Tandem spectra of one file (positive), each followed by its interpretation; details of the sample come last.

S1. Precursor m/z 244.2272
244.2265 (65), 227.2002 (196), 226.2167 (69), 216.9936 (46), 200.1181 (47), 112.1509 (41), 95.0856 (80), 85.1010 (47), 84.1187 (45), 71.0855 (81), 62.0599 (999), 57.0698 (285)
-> C14H29NO2, seen as [M+H]+. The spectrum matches N-lauroylethanolamine, CCCCCCCCCCCC(=O)NCCO (MSI level 2). The spectrum does not place double bonds or branches. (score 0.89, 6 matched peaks). Retention time: 10.4 min.
Peak formulas, by exact mass: 244.2265 precursor; 227.2002 C14H27O2+ (NH3 lost); 226.2167 C14H28NO+ (H2O lost); 95.0856 C7H11+; 71.0855 C5H11+; 62.0599 C2H8NO+; 57.0698 C4H9+

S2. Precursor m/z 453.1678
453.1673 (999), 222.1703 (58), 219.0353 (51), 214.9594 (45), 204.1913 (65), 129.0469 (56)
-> Unassigned. Retention time: 10.1 min.

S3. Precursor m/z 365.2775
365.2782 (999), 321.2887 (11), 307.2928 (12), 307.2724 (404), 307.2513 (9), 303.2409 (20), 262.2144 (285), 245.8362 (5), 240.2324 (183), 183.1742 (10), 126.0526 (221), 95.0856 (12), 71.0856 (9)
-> [M+Na]+ of C19H38N2O3: Lauramidopropyl betaine, CCCCCCCCCCCC(=O)NCCC[N+](C)(C)CC(=O)[O-], or an isomer much like it. Likely class: Carboxylic acids and derivatives. Retention time: 9.3 min.
Peak formulas, by exact mass: 365.2782 precursor; 307.2724 C17H36N2NaO+ (C2H2O2 lost); 303.2409 C17H32N2NaO+ (C2H6O2 lost); 262.2144 C15H29NNaO+; 240.2324 C15H30NO+; 126.0526 C4H9NNaO2+
Structure candidates for C19H38N2O3 [M+Na]+, most likely first: Lauramidopropyl betaine, CCCCCCCCCCCC(=O)NCCC[N+](C)(C)CC(=O)[O-]: 94%; something else: 6%

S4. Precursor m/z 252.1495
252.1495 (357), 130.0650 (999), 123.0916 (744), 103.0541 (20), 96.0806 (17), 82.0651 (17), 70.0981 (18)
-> Ion C16H18N3+, likely [M+H]+ of C16H17N3; structure open. Retention time: 8.8 min.
Peak formulas, by exact mass: 252.1495 precursor; 130.0650 C9H8N+; 123.0916 C7H11N2+

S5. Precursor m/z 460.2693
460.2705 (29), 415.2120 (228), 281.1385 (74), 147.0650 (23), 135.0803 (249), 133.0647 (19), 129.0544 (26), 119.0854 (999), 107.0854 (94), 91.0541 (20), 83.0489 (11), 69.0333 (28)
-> Level 4: C26H38NO6+. Retention time: 10.0 min.
Peak formulas, by exact mass: 460.2705 precursor; 415.2120 C24H31O6+ (C2H7N lost); 281.1385 C15H21O5+; 135.0803 C9H11O+; 119.0854 C9H11+; 107.0854 C8H11+

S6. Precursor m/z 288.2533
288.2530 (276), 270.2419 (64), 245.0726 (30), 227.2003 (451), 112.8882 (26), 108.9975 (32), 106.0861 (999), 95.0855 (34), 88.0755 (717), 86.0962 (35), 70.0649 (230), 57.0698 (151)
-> [M+H]+, C16H33NO3, CCCCCCCCCCCC(=O)N(CCO)CCO, Lauryl diethanolamide [level 2] Chain isomers are possible. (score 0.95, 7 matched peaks). Retention time: 10.2 min.
Peak formulas, by exact mass: 288.2530 precursor; 270.2419 C16H32NO2+ (H2O lost); 227.2003 C14H27O2+ (C2H7NO lost); 106.0861 C4H12NO2+; 95.0855 C7H11+; 88.0755 C4H10NO+; 70.0649 C4H8N+; 57.0698 C4H9+

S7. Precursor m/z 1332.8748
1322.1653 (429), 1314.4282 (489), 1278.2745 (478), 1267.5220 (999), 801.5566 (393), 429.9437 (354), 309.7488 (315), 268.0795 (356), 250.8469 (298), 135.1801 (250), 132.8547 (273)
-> Unknown. Retention time: 9.1 min.

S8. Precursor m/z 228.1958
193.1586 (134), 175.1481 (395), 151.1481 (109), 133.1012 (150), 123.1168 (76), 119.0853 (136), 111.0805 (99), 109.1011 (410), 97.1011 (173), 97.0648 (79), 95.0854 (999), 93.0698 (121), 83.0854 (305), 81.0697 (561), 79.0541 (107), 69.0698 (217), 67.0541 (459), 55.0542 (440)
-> Ion formula C13H26NO2+; adduct and structure open. Retention time: 8.9 min.
Peak formulas, by exact mass: 193.1586 C13H21O+ (H2O + NH3 lost); 175.1481 C13H19+ (2 H2O + NH3 lost); 151.1481 C11H19+ (C2H7NO2 lost); 133.1012 C10H13+ (C3H13NO2 lost); 123.1168 C9H15+; 119.0853 C9H11+; 111.0805 C7H11O+; 109.1011 C8H13+; 97.1011 C7H13+; 97.0648 C6H9O+; 95.0854 C7H11+; 93.0698 C7H9+; 83.0854 C6H11+; 81.0697 C6H9+; 79.0541 C6H7+; 69.0698 C5H9+; 67.0541 C5H7+; 55.0542 C4H7+

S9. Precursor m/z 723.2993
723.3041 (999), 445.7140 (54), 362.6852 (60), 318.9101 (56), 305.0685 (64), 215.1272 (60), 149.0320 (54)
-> Unknown. Retention time: 10.1 min.

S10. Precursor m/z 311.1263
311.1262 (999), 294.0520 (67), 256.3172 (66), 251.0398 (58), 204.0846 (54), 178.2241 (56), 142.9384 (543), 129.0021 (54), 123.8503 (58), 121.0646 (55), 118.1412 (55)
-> Not annotated. Retention time: 10.1 min.

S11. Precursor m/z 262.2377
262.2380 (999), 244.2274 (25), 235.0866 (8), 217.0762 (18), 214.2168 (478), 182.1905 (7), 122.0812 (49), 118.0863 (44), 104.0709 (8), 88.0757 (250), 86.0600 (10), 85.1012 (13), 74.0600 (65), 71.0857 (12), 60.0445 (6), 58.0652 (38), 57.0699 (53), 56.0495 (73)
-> Ion formula C14H32NO3+; adduct and structure open. Retention time: 8.5 min.
Peak formulas, by exact mass: 262.2380 precursor; 244.2274 C14H30NO2+ (H2O lost); 214.2168 C13H28NO+ (CH4O2 lost); 122.0812 C4H12NO3+; 118.0863 C5H12NO2+; 88.0757 C4H10NO+; 74.0600 C3H8NO+; 58.0652 C3H8N+; 57.0699 C4H9+; 56.0495 C3H6N+

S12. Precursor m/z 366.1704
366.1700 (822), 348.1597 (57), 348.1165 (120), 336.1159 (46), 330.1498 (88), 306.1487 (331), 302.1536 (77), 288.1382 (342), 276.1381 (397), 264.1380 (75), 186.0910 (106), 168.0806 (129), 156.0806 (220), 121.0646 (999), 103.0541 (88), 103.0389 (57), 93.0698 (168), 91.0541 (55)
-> Ion formula C22H24NO4+; adduct and structure open. Retention time: 8.2 min.
Peak formulas, by exact mass: 366.1700 precursor; 348.1597 C22H22NO3+ (H2O lost); 306.1487 C20H20NO2+ (C2H4O2 lost); 302.1536 C21H20NO+ (CH2O2 + H2O lost); 288.1382 C20H18NO+ (C2H6O3 lost); 276.1381 C19H18NO+ (C3H6O3 lost); 264.1380 C18H18NO+; 186.0910 C12H12NO+; 168.0806 C12H10N+; 156.0806 C11H10N+; 121.0646 C8H9O+; 103.0541 C8H7+; 103.0389 C4H7O3+; 93.0698 C7H9+; 91.0541 C7H7+

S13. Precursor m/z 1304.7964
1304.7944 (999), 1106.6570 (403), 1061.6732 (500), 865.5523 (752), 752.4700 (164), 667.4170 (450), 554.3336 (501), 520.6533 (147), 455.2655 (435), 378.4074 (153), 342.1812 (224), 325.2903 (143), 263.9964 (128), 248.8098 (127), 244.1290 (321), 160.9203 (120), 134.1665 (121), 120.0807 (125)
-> No annotation. Retention time: 8.3 min.

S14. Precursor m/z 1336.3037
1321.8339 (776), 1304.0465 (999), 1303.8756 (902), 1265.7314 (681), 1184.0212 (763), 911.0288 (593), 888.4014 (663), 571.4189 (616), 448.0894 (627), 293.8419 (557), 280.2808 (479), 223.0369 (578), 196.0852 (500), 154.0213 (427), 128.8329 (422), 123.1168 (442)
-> No annotation. Retention time: 9.8 min.

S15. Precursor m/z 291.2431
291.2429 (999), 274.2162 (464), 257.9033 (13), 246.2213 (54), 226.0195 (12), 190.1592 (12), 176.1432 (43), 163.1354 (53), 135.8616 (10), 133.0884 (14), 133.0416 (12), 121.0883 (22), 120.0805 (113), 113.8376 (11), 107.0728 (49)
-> Ion C18H31N2O+, likely [M+H]+ of C18H30N2O; structure open. Retention time: 10.2 min.
Peak formulas, by exact mass: 291.2429 precursor; 274.2162 C18H28NO+ (NH3 lost); 246.2213 C17H28N+ (CH3NO lost); 176.1432 C12H18N+; 163.1354 C11H17N+•; 120.0805 C8H10N+; 107.0728 C7H9N+•

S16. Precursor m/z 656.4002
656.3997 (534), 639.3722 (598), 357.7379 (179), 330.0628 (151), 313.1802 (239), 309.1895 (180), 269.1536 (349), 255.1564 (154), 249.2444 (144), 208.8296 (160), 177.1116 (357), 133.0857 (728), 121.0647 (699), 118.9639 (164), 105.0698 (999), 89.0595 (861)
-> Ion C34H58NO11+, likely [M+NH4]+ of C34H54O11; structure open. Retention time: 10.2 min.
Peak formulas, by exact mass: 656.3997 precursor; 639.3722 C34H55O11+ (NH3 lost); 313.1802 C20H25O3+; 269.1536 C18H21O2+; 177.1116 C8H17O4+; 133.0857 C6H13O3+; 121.0647 C8H9O+; 105.0698 C8H9+; 89.0595 C4H9O2+
Structure candidates for C34H54O11 [M+NH4]+, most likely first: CC(c1ccccc1)c1ccc(OCCOCCOCCOCCOCCOCCOCCOCCOCCOCCO)cc1 (in silico): 11%; something else: 89%

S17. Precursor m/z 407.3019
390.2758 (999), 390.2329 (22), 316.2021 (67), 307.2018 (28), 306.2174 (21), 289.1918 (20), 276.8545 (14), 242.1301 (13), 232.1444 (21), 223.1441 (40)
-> Tentative composition C22H39N4O3+. Retention time: 8.9 min.
Peak formulas, by exact mass: 390.2758 C22H36N3O3+ (NH3 lost); 223.1441 C12H19N2O2+

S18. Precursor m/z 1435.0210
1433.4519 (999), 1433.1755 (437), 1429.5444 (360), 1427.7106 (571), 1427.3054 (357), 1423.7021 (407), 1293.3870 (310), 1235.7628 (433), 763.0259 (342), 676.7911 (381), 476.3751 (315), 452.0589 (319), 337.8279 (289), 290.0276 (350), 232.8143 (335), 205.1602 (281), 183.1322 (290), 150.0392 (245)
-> Not annotated. Retention time: 8.3 min.

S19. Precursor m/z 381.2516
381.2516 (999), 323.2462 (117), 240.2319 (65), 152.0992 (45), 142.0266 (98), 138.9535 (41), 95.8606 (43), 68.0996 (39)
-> Unassigned. Retention time: 9.3 min.

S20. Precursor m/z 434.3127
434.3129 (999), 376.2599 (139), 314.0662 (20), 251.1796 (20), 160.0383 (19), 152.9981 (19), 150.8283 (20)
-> No annotation. Retention time: 9.6 min.

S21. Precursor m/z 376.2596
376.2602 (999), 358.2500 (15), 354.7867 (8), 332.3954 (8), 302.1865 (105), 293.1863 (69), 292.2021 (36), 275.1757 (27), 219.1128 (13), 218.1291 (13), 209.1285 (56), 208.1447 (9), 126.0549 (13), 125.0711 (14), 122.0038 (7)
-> Ion formula C21H34N3O3+; adduct and structure open. Likely class: Benzene and substituted derivatives. Retention time: 9.7 min.
Peak formulas, by exact mass: 376.2602 precursor; 302.1865 C17H24N3O2+ (C4H10O lost); 293.1863 C16H25N2O3+ (C5H9N lost); 292.2021 C16H26N3O2+ (C5H8O lost); 275.1757 C16H23N2O2+; 219.1128 C12H15N2O2+; 218.1291 C12H16N3O+; 209.1285 C11H17N2O2+; 208.1447 C11H18N3O+; 126.0549 C6H8NO2+; 125.0711 C6H9N2O+

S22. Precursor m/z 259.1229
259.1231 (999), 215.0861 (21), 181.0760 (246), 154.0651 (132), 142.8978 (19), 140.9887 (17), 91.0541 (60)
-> Ion C18H15N2+, likely [M+H]+ of C18H14N2; structure open. Retention time: 9.6 min.
Peak formulas, by exact mass: 259.1231 precursor; 215.0861 C17H11+ (CH4N2 lost); 181.0760 C12H9N2+ (C6H6 lost); 154.0651 C11H8N+; 91.0541 C7H7+
Structure candidates for C18H14N2 [M+H]+, most likely first: 1-benzyl-9H-pyrido[3,4-b]indole, c1ccc(Cc2nccc3c2[nH]c2ccccc23)cc1: 16%; Marinoquinoline C, c1ccc(Cc2nc3ccccc3c3cc[nH]c23)cc1: 7%; something else: 77%

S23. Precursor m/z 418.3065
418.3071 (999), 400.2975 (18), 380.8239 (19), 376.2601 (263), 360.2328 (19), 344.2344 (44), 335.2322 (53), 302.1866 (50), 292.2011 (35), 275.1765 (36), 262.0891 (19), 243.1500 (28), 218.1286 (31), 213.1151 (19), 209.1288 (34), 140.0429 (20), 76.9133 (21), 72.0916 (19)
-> Ion C24H40N3O3+, likely [M+H]+ of C24H39N3O3; structure open. Retention time: 9.7 min.
Peak formulas, by exact mass: 418.3071 precursor; 376.2601 C21H34N3O3+ (C3H6 lost); 344.2344 C22H32O3+•; 335.2322 C19H31N2O3+ (C5H9N lost); 302.1866 C17H24N3O2+; 292.2011 C16H26N3O2+; 243.1500 C15H19N2O+; 218.1286 C12H16N3O+; 209.1288 C11H17N2O2+

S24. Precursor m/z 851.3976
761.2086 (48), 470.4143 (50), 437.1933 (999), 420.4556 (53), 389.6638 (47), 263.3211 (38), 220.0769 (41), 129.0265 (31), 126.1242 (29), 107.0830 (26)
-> No confident match or formula. Retention time: 10.2 min.

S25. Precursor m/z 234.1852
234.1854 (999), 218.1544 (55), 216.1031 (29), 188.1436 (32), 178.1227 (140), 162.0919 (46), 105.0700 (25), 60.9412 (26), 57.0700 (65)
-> Ion formula C15H24NO+; adduct and structure open. May be an in-source fragment. Retention time: 8.9 min.
Peak formulas, by exact mass: 234.1854 precursor; 218.1544 C14H20NO+ (CH4 lost); 188.1436 C13H18N+ (C2H6O lost); 178.1227 C11H16NO+ (C4H8 lost); 162.0919 C10H12NO+ (C5H12 lost); 105.0700 C8H9+; 57.0700 C4H9+

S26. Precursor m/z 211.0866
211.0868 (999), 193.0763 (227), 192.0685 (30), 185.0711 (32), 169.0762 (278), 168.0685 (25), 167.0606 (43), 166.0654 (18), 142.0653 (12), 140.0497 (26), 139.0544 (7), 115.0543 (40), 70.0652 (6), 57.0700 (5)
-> C13H10N2O, seen as [M+H]+. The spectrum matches 1-acetyl beta carboline, CC(=O)c1nccc2c1[nH]c1ccccc12 (MSI level 2). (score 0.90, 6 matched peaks). Retention time: 9.0 min.
Peak formulas, by exact mass: 211.0868 precursor; 193.0763 C13H9N2+ (H2O lost); 192.0685 C13H8N2+•; 185.0711 C11H9N2O+ (C2H2 lost); 169.0762 C11H9N2+ (C2H2O lost); 167.0606 C11H7N2+ (C2H4O lost); 166.0654 C12H8N+ (CH3NO lost)

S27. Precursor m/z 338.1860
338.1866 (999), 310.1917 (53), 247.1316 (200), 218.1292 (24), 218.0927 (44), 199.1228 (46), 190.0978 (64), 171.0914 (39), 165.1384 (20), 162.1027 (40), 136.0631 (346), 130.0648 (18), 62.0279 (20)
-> Ion C20H24N3O2+, likely [M+H]+ of C20H23N3O2; structure open. Retention time: 9.2 min.
Peak formulas, by exact mass: 338.1866 precursor; 310.1917 C19H24N3O+ (CO lost); 247.1316 C13H17N3O2+•; 218.1292 C12H16N3O+; 218.0927 C11H12N3O2+; 199.1228 C13H15N2+; 190.0978 C10H12N3O+; 171.0914 C11H11N2+; 165.1384 C10H17N2+; 162.1027 C9H12N3+; 136.0631 C7H8N2O+•; 130.0648 C9H8N+

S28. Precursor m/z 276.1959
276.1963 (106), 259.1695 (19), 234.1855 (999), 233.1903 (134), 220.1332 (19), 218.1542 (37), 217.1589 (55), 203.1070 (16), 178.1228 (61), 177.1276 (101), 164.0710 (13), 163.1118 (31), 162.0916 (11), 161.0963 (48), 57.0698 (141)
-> Ion formula C17H26NO2+; adduct and structure open. Retention time: 8.8 min.
Peak formulas, by exact mass: 276.1963 precursor; 234.1855 C15H24NO+ (C2H2O lost); 233.1903 C16H25O+ (HNCO lost); 217.1589 C15H21O+ (C2H5NO lost); 178.1228 C11H16NO+ (C6H10O lost); 177.1276 C12H17O+ (C5H9NO lost); 161.0963 C11H13O+; 57.0698 C4H9+

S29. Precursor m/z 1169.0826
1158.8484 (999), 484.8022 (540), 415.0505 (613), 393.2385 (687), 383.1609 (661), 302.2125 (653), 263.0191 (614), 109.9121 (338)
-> Unassigned. Retention time: 9.2 min.

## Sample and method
Organism or sample type: Bifidobacterium longum
Mass spectrometer: Orbitrap Fusion Lumos
Study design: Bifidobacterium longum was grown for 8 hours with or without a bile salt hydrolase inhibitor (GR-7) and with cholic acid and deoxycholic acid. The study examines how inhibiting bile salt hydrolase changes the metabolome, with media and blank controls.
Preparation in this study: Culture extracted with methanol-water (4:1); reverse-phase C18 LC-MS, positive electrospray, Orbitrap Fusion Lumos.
Treatment: cholic acid and deoxycholic acid without GR-7
Extract: methanol-water (4:1)
Method: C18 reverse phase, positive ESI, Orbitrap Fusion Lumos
Material: culture
Time: 8 hours
Study: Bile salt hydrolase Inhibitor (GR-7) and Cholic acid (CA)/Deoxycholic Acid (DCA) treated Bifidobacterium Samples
Tags: Bifidobacterium, Bile Acids, GR-7
